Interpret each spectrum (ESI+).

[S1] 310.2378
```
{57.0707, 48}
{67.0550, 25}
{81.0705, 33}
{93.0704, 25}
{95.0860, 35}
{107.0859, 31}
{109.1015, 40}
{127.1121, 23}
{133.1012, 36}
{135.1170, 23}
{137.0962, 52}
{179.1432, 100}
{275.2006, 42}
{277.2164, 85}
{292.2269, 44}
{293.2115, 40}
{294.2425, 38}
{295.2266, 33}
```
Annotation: Tentative composition C18H32NO3+. Confidence 0.81. Retention time: 4.4 min.

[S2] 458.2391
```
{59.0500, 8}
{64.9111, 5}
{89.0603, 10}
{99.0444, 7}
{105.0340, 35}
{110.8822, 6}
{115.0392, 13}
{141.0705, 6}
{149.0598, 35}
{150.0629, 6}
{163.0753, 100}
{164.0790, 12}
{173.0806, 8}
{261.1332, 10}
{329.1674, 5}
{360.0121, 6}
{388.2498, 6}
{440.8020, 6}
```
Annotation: Fragments: 163.0753 C10H11O2+, 149.0598 C9H9O2+, 115.0392 C5H7O3+, 105.0340 C7H5O+. C22H36NO9+; most likely C22H32O9 as [M+NH4]+. No structure assigned. Likely class: Benzene and substituted derivatives. Confidence 0.92. Retention time: 4.5 min.

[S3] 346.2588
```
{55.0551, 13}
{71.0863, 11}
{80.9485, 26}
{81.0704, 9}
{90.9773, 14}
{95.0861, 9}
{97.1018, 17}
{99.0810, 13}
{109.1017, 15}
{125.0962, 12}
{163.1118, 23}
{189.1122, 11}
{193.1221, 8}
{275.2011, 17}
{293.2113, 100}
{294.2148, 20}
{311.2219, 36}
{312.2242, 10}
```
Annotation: Fragment formulas: 311.2219 C18H31O4+, 293.2113 C18H29O3+. C18H36NO5+; most likely C18H32O5 as [M+NH4]+. No structure assigned. Confidence 0.95. Retention time: 4.5 min.

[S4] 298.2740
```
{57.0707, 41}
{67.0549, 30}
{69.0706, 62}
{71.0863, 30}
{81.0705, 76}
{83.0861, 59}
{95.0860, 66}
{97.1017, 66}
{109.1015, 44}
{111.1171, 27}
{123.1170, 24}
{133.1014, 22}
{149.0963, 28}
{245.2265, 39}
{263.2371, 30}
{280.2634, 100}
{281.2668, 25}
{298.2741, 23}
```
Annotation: The ion is C18H36NO2+. Confidence 1.00. Retention time: 4.6 min.

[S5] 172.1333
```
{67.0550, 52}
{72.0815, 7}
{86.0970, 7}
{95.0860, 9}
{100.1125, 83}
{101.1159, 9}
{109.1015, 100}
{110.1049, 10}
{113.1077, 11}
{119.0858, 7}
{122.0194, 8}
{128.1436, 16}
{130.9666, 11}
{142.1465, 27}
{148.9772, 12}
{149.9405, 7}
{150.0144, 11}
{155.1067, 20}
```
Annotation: Fragment formulas: 109.1015 C8H13+, 67.0550 C5H7+. The ion is C9H18NO2+. Confidence 1.00. Retention time: 4.6 min.

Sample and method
Species: Homo sapiens
Mass spectrometer: Q Exactive
Study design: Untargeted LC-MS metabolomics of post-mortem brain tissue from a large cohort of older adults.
Sample: material: brain tissue
Dataset: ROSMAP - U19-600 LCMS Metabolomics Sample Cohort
